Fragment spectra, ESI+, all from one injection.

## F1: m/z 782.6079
55.0551 16 C4H7+
57.0344 27 C3H5O+
57.0708 70 C4H9+
60.0815 5 C3H10N+
67.0550 36 C5H7+
69.0342 3
69.0706 17 C5H9+
71.0862 51 C5H11+
75.0448 3
79.0548 14 C6H7+
81.0705 35 C6H9+
83.0861 11 C6H11+
85.1017 34 C6H13+
86.0969 27 C5H12N+
91.0548 13 C7H7+
93.0702 13 C7H9+
95.0859 25 C7H11+
97.1016 7 C7H13+
98.9845 8 H4O4P+
102.1280 3
105.0702 9 C8H9+
107.0860 6 C8H11+
109.1015 10 C8H13+
119.0859 8 C9H11+
121.1014 6 C9H13+
124.9998 20 C2H6O4P+
133.1003 5
135.1167 3
184.0730 87
203.1795 4
269.2253 4
330.2777 5
337.2728 100 C21H37O3+
348.3628 7 C24H46N+
446.3379 27 C24H49NO4P+
641.5856 98 C43H77O3+
-> Composition C45H85NO7P+; not identified further. Another ion of the same compound would help confirm this. Estimated probability 0.91. RT = 13.5 min CE 40.

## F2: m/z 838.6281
60.0816 9 C3H10N+
67.0550 13 C5H7+
69.0706 13 C5H9+
71.0736 19
71.0862 8 C5H11+
79.0548 4
81.0705 16 C6H9+
83.0861 7 C6H11+
85.1018 6 C6H13+
86.0969 91 C5H12N+
88.1127 4
93.0704 5 C7H9+
95.0858 15 C7H11+
97.1016 4 C7H13+
98.9844 4
109.1015 7 C8H13+
111.1168 3
121.1017 3
124.9997 21
146.9816 75 C2H5NaO4P+
184.0731 100
185.0766 4
186.0787 4
280.2385 3
289.2968 2
408.4720 2
633.5790 12
655.5619 47
779.5533 44 C43H81NaO8P+ loss of C3H9N
838.6273 56 C46H90NNaO8P+ (precursor)
-> Composition C46H90NNaO8P+; not identified further. Another ion of the same compound would help confirm this. Estimated probability 0.96. RT = 13.5 min CE 40.

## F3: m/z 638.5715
55.0551 19 C4H7+
57.0344 6 C3H5O+
57.0707 9 C4H9+
60.0815 3
67.0550 17 C5H7+
69.0706 25 C5H9+
71.0862 3
74.0971 3
79.0547 7 C6H7+
81.0705 18 C6H9+
83.0861 15 C6H11+
85.1015 3
88.1125 3
93.0703 9 C7H9+
95.0860 17 C7H11+
97.0654 3
97.1016 10 C7H13+
102.1280 35
107.0858 6 C8H11+
109.1013 6 C8H13+
111.1167 2
121.1013 7 C9H13+
123.1169 2
135.1168 6 C10H15+
149.1322 3
265.2514 3
282.2776 6
283.2627 4
311.2927 5
313.2725 4
339.2886 100 C21H39O3+
365.3042 3
603.5341 28 C39H71O4+ loss of H2O + NH3
-> Composition C39H76NO5+; not identified further. Estimated probability 1.00. RT = 13.5 min CE 40.

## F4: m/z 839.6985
60.0816 5 C3H10N+
71.0737 5
86.0969 30 C5H12N+
98.9845 4
104.1073 2
124.9998 19 C2H6O4P+
146.9814 5
184.0730 100
656.5665 2
780.5600 3
-> Likely formula C49H95N2O6P ([M+H]+, ion C49H96N2O6P+). Estimated probability 0.96. RT = 13.5 min CE 40.

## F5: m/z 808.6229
57.0344 14 C3H5O+
57.0708 42 C4H9+
60.0816 6 C3H10N+
67.0549 5 C5H7+
69.0706 3
71.0862 34 C5H11+
79.0549 3
81.0703 4
83.0862 2
85.1017 21 C6H13+
86.0969 32 C5H12N+
88.1125 2
91.0548 5 C7H7+
93.0702 3
95.0859 3
97.1014 3
98.9846 5 H4O4P+
99.1168 3
104.1075 3
105.0699 2
107.0857 2
109.1017 2
119.0856 2
124.9999 20 C2H6O4P+
184.0730 100
185.0764 10
186.0772 3
356.2936 3
667.6017 70 C45H79O3+
-> The ion is best explained as C47H87NO7P+. RT = 13.5 min CE 40.

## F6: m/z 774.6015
55.0551 13 C4H7+
57.0707 19 C4H9+
60.0815 3
67.0550 15 C5H7+
69.0706 14 C5H9+
71.0862 11 C5H11+
79.0548 4 C6H7+
81.0704 19 C6H9+
83.0861 11 C6H11+
85.1017 5 C6H13+
86.0969 14 C5H12N+
93.0704 4 C7H9+
95.0860 20 C7H11+
97.1015 8 C7H13+
98.9845 3
107.0859 2
109.1014 9 C8H13+
111.1170 2
121.1011 3
123.1168 3
124.9998 10 C2H6O4P+
135.1165 2
184.0730 55
185.0762 2
336.3258 6 C22H42NO+
341.3047 2
633.5807 100 C41H77O4+
-> Composition C43H85NO8P+; not identified further. Likely class: Glycerophospholipids. Estimated probability 1.00. RT = 13.6 min CE 40.

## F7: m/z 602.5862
55.0551 4 C4H7+
56.0503 6 C3H6N+
60.0451 3
67.0549 7 C5H7+
69.0706 4
79.0548 7 C6H7+
81.0705 6 C6H9+
82.0658 23 C5H8N+
83.0862 3
93.0704 5 C7H9+
95.0734 2
95.0860 5 C7H11+
96.0813 6 C6H10N+
107.0859 2
109.1014 2
236.2371 6 C16H30N+
250.2522 6 C17H32N+
252.2673 7
262.2522 49 C18H32N+
264.2680 100 C18H34N+
280.2622 5
282.2787 11 C18H36NO+
584.5731 4
602.5906 12 C40H76NO2+ (precursor)
-> Composition C40H76NO2+; not identified further. Likely class: Fatty Acyls. Estimated probability 1.00. RT = 13.6 min CE 40.

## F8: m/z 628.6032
55.0551 5 C4H7+
56.0503 5 C3H6N+
67.0550 6 C5H7+
69.0706 3
79.0548 5 C6H7+
81.0704 6 C6H9+
82.0657 20 C5H8N+
93.0703 4
95.0859 4 C7H11+
96.0811 4 C6H10N+
250.2524 8 C17H32N+
262.2522 100 C18H32N+
264.2677 19 C18H34N+
280.2626 11 C18H34NO+
282.2783 2
610.5908 3
628.6019 7 C42H78NO2+ (precursor)
-> Composition C42H78NO2+; not identified further. Estimated probability 0.99. RT = 13.7 min CE 40.

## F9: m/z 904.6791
71.0737 4
86.0969 30 C5H12N+
98.9846 5 H4O4P+
104.1072 3
124.9999 20 C2H6O4P+
184.0731 100
620.3707 2
904.6738 5 C53H95NO8P+ (precursor)
-> Composition C53H95NO8P+; not identified further. Likely class: Glycerophospholipids. Estimated probability 0.97. RT = 13.7 min CE 40.

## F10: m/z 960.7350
81.0703 11 C6H9+
82.0657 17 C5H8N+
86.0971 13 C5H12N+
184.0730 27
264.2679 100 C18H34N+
282.2795 15 C18H36NO+
290.0736 9 C7H16NO11+
403.4719 9
600.6085 22 C41H78NO+
618.6121 53
631.4534 8
792.5765 10
938.3345 10
-> [M+H]+ of Hex2Cer 41:1;O2, C53H101NO13. Estimated probability 1.00. RT = 13.7 min CE 40.

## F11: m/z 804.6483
60.0816 7 C3H10N+
71.0737 5
86.0970 33 C5H12N+
87.1002 8
98.9845 5 H4O4P+
104.1073 2
124.9998 25 C2H6O4P+
126.0033 2
127.0040 4
184.0731 100
185.0766 25
186.0773 18
-> Likely formula C45H90NO8P ([M+H]+, ion C45H91NO8P+). Estimated probability 0.95. RT = 13.8 min CE 40.

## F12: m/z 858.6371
67.0549 27 C5H7+
69.0341 2
69.0706 6 C5H9+
79.0548 25 C6H7+
81.0706 18 C6H9+
83.0860 3
86.0971 8 C5H12N+
91.0547 28 C7H7+
93.0703 17 C7H9+
95.0495 2
95.0858 11 C7H11+
105.0703 12 C8H9+
107.0858 7 C8H11+
109.1015 5 C8H13+
117.0702 6 C9H9+
119.0858 8 C9H11+
121.1016 4 C9H13+
124.9993 4 C2H6O4P+
129.0702 4
131.0855 7 C10H11+
133.1011 2
143.0854 3
145.1013 4
147.1169 4 C11H15+
157.1018 3
169.1002 2
184.0730 21
376.3932 8 C26H50N+
385.2728 100
389.3786 3
398.6510 2
470.1529 2
474.3689 35 C30H50O4+•
717.6077 2
-> Composition C51H89NO7P+; not identified further. Likely class: Glycerophospholipids. Estimated probability 0.98. RT = 13.8 min CE 40.

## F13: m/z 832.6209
60.0816 7 C3H10N+
65.0392 2
67.0550 25 C5H7+
69.0706 5 C5H9+
71.0735 3
79.0548 21 C6H7+
81.0705 17 C6H9+
83.0862 3
86.0969 26 C5H12N+
87.1001 5
91.0547 26 C7H7+
93.0703 16 C7H9+
95.0497 3
95.0859 13 C7H11+
97.0650 3
97.1014 3
98.9844 5 H4O4P+
105.0702 14 C8H9+
107.0858 6 C8H11+
109.1016 3
117.0702 8 C9H9+
119.0856 8 C9H11+
121.1013 5 C9H13+
124.9998 18 C2H6O4P+
129.0695 3
131.0856 7 C10H11+
133.1013 4 C10H13+
145.1010 5 C11H13+
184.0730 99
185.0769 17
186.0773 6
350.3781 8 C24H48N+
363.3610 4 C25H47O+
385.2726 100
448.3532 32 C28H48O4+•
691.5969 3
-> Composition C49H87NO7P+; not identified further. Estimated probability 0.97. RT = 13.8 min CE 40.

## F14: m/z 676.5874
55.0551 4 C4H7+
57.0707 6 C4H9+
73.9305 4
78.9259 4
88.1125 100
91.0543 4 C7H7+
95.0859 5 C7H11+
110.0651 4
119.0857 4
287.2354 4
355.3210 13 C22H43O3+
589.9621 5
-> Composition C42H78NO5+; not identified further. Likely class: Glycerolipids. Estimated probability 0.98. RT = 13.8 min CE 40.

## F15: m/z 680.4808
57.0706 3
88.1126 100
310.3098 4 C20H40NO+
327.0778 4
383.1410 3
439.1995 4
495.2663 3
607.3882 3
663.4537 3
-> Composition C42H67NO4P+; not identified further. Another ion of the same compound would help confirm this. Estimated probability 0.94. RT = 13.8 min CE 40.

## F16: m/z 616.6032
55.0551 8 C4H7+
56.0504 9 C3H6N+
57.0707 5 C4H9+
60.0451 2
67.0549 11 C5H7+
69.0706 8 C5H9+
70.0657 3
71.0860 3
79.0549 11 C6H7+
80.0499 2
81.0580 4
81.0705 10 C6H9+
82.0657 43 C5H8N+
83.0860 4 C6H11+
89.0602 4
91.0545 3
93.0705 7 C7H9+
95.0732 4
95.0860 9 C7H11+
96.0811 10 C6H10N+
97.1012 2
107.0859 4
109.1015 4 C8H13+
121.1012 2
133.0856 4
238.2522 8 C16H32N+
250.2524 100 C17H32N+
252.2681 7 C17H34N+
262.2523 62 C18H32N+
264.2680 89 C18H34N+
268.2631 10 C17H34NO+
280.2631 7 C18H34NO+
282.2786 10 C18H36NO+
586.5900 3
598.5925 6 C41H76NO+ loss of H2O
616.6014 19 C41H78NO2+ (precursor)
-> Composition C41H78NO2+; not identified further. Estimated probability 0.99. RT = 13.9 min CE 40.

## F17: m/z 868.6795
71.0735 2
86.0969 30 C5H12N+
88.1125 4
98.9844 3
124.9997 18 C2H6O4P+
184.0730 100
207.9974 3
-> Lipid: PC 42:3 (C50H94NO8P, [M+H]+). RT = 13.9 min CE 40.

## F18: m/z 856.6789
60.0816 6 C3H10N+
71.0737 4
86.0969 28 C5H12N+
98.9846 4
124.9998 21 C2H6O4P+
184.0730 100
856.6822 3 C49H95NO8P+ (precursor)
-> Composition C49H95NO8P+; not identified further. Likely class: Glycerophospholipids. Estimated probability 0.99. RT = 14.0 min CE 40.

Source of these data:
Organism or sample type: Mus musculus
Acquired on: Thermo Q Exactive Plus Orbitrap
Study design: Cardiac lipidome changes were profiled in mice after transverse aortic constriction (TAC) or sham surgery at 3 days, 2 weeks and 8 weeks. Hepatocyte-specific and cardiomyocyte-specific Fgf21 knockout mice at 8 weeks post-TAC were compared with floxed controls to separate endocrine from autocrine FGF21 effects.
Method: positive ion mode, reversed phase C18
Time: 2 weeks post-surgery
Genotype: Fgf21 floxed control (wild type)
Treatment: transverse aortic constriction
Material: heart
Data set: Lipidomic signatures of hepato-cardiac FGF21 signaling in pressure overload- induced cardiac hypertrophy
